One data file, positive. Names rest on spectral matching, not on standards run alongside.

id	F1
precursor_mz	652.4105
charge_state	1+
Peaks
(87.044 132) C4H7O2+
(89.060 1000) C4H9O2+
(133.086 520) C6H13O3+
(177.112 117) C8H17O4+
Annotation: Formula C28H58O15, ion [M+NH4]+. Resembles HO-PEG14-OH (OCCOCCOCCOCCOCCOCCOCCOCCOCCOCCOCCOCCOCCOCCO) but not peak for peak; possibly an isomer. Eluted at 186 s.

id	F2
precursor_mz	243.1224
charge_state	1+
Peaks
(67.054 185) C5H7+
(69.034 88) C4H5O+
(73.028 88) C3H5O2+
(79.054 99) C6H7+
(81.070 223) C6H9+
(91.054 248) C7H7+
(93.070 137) C7H9+
(95.049 237) C6H7O+
(95.085 142) C7H11+
(99.044 133) C5H7O2+
(105.070 129) C8H9+
(107.049 187) C7H7O+
(107.086 123) C8H11+
(109.101 101) C8H13+
(117.069 92) C9H9+
(119.085 205) C9H11+
(123.080 110)
(133.101 429) C10H13+
(143.085 114) C11H11+
(151.111 171) C10H15O+ (loss of C2H4O4)
(161.096 436) C11H13O+ (loss of CH6O4)
(171.081 99) C12H11O+ (loss of H8O4)
(179.106 312) C11H15O2+ (loss of CH2O2 + H2O)
(189.091 163) C12H13O2+ (loss of 3 H2O)
(197.116 106) C11H17O3+ (loss of CH2O2)
(207.100 96)
(225.111 88)
(243.121 1000) C12H19O5+ precursor
Annotation: Composition C12H19O5+; not identified further. Confidence 1.00. Eluted at 185 s.

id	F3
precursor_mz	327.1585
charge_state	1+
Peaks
(103.054 80) C8H7+
(105.070 44) C8H9+
(121.065 88) C8H9O+
(131.049 236) C9H7O+
(133.065 581) C9H9O+
(135.080 106)
(137.060 1000) C8H9O2+
(138.063 41)
(145.065 84) C10H9O+
(147.080 49) C10H11O+
(151.075 216) C9H11O2+
(157.065 49) C11H9O+
(163.075 921) C10H11O2+
(164.079 44)
(175.075 55) C11H11O2+
(263.106 65) C18H15O2+ (loss of C2H8O2)
(295.132 132) C19H19O3+ (loss of CH4O)
(327.158 80) C20H23O4+ precursor
Annotation: Composition C20H23O4+; not identified further. Confidence 1.00. Eluted at 187 s.
Structure candidates, most likely first: 30% Secoisolariciresinol, COc1cc(CC(CO)C(CO)Cc2ccc(O)c(OC)c2)ccc1O as [M+H-2H2O]+; 3% COc1ccc2c(c1)CC(C1COc3ccc(OC)cc3C1)CO2 as [M+H]+; 67% none of these

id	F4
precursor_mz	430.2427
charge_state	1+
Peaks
(81.070 99) C6H9+
(84.081 67) C5H10N+
(99.044 49) C5H7O2+
(102.091 93) C5H12NO+
(115.039 93) C5H7O3+
(123.117 245) C9H15+
(159.065 260) C7H11O4+
(216.123 1000) C10H18NO4+
(430.243 221) C21H36NO8+ precursor
Annotation: Composition C21H36NO8+; not identified further. Confidence 0.99. Eluted at 186 s.

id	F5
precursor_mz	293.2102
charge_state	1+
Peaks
(71.049 619) C4H7O+
(81.070 433) C6H9+
(93.070 600) C7H9+
(95.085 475) C7H11+
(99.044 683) C5H7O2+
(99.080 447) C6H11O+
(105.070 365) C8H9+
(107.085 700) C8H11+
(109.065 499) C7H9O+
(119.085 690) C9H11+
(123.080 888)
(125.060 415) C7H9O2+
(125.096 900)
(127.112 846) C8H15O+
(133.101 417) C10H13+
(135.080 412)
(137.096 437) C9H13O+
(145.101 384) C11H13+
(147.116 404) C11H15+
(149.096 1000) C10H13O+
(151.112 486) C10H15O+
(163.112 613) C11H15O+
(171.116 441)
(189.127 671) C13H17O+
(207.102 415) C12H15O3+ (loss of C6H14)
(275.164 434)
(275.200 677) C18H27O2+ (loss of H2O)
(293.210 836) C18H29O3+ precursor
Annotation: Composition C18H29O3+; not identified further. Confidence 1.00. Eluted at 182 s.

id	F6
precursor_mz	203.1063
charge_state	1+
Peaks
(86.060 41)
(91.054 29) C7H7+
(105.070 41) C8H9+ (loss of C5H6O2)
(115.054 31) C9H7+ (loss of C4H8O2)
(117.069 29) C9H9+ (loss of C4H6O2)
(119.085 65) C9H11+ (loss of C4H4O2)
(128.062 112) C10H8+•
(129.070 39) C10H9+ (loss of C3H6O2)
(131.085 33) C10H11+ (loss of C3H4O2)
(133.101 56) C10H13+ (loss of C3H2O2)
(143.085 290) C11H11+ (loss of C2H4O2)
(145.101 103) C11H13+ (loss of C2H2O2)
(147.080 31) C10H11O+ (loss of C3H4O)
(157.101 107) C12H13+ (loss of CH2O2)
(159.080 35) C11H11O+ (loss of C2H4O)
(159.117 40) C12H15+ (loss of CO2)
(160.052 40) C10H8O2+•
(161.060 74) C10H9O2+ (loss of C3H6)
(161.096 99) C11H13O+ (loss of C2H2O)
(162.067 32)
(171.080 395) C12H11O+ (loss of CH4O)
(172.086 31)
(174.067 155) C11H10O2+•
(175.075 314) C11H11O2+ (loss of C2H4)
(175.112 94) C12H15O+ (loss of CO)
(185.096 68) C13H13O+ (loss of H2O)
(188.083 170) C12H12O2+•
(203.106 1000) C13H15O2+ precursor
Annotation: Composition C13H15O2+; not identified further. Confidence 1.00. Eluted at 185 s.

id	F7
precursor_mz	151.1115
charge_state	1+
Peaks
(55.018 77) C3H3O+ (loss of C7H12)
(57.034 51) C3H5O+ (loss of C7H10)
(65.039 109) C5H5+ (loss of C5H10O)
(67.054 272) C5H7+ (loss of C5H8O)
(69.034 387) C4H5O+ (loss of C6H10)
(71.013 50)
(79.054 106) C6H7+ (loss of C4H8O)
(81.070 284) C6H9+ (loss of C4H6O)
(85.028 54)
(91.054 213) C7H7+ (loss of C3H8O)
(93.070 224) C7H9+ (loss of C3H6O)
(95.049 201) C6H7O+ (loss of C4H8)
(95.085 221) C7H11+ (loss of C3H4O)
(105.070 224) C8H9+ (loss of C2H6O)
(107.085 138) C8H11+ (loss of C2H4O)
(108.020 140)
(109.028 66)
(109.065 402) C7H9O+ (loss of C3H6)
(109.101 217) C8H13+ (loss of C2H2O)
(112.015 56)
(119.049 88)
(123.044 116)
(123.080 278)
(123.117 92) C9H15+ (loss of CO)
(133.065 51)
(133.101 105) C10H13+ (loss of H2O)
(141.054 308)
(151.112 1000) C10H15O+ precursor
Annotation: Composition C10H15O+; not identified further. Confidence 1.00. Eluted at 186 s.

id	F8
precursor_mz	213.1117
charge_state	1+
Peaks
(69.034 128) C4H5O+
(79.054 143) C6H7+
(93.070 181) C7H9+
(95.049 119) C6H7O+
(95.085 144) C7H11+
(97.065 154) C6H9O+
(107.049 457) C7H7O+
(107.085 274) C8H11+
(109.101 132) C8H13+
(110.104 161)
(111.044 172) C6H7O2+
(111.080 130) C7H11O+
(121.101 154)
(125.096 147)
(135.080 198)
(136.120 139)
(139.039 314) C7H7O3+ (loss of C4H10O)
(139.075 125) C8H11O2+ (loss of C3H6O2)
(149.096 192) C10H13O+ (loss of CH2O2 + H2O)
(153.091 317) C9H13O2+ (loss of C2H4O2)
(157.101 177)
(163.075 171) C10H11O2+ (loss of CH6O2)
(167.070 1000) C9H11O3+ (loss of C2H6O)
(171.065 243) C8H11O4+ (loss of C3H6)
(171.117 223)
(195.101 268) C11H15O3+ (loss of H2O)
(195.117 132)
(213.111 122) C11H17O4+ precursor
Annotation: Composition C11H17O4+; not identified further. Confidence 1.00. Eluted at 185 s.

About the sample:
Organism: Homo sapiens
Mass spectrometer: Q Exactive
Time: visit 1
Extract: ethanol-water (9:1)
Treatment: sleep restriction/sleep loss
Material: stool
Method: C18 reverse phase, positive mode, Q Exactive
Study: ONR Primary - Stool
Accession: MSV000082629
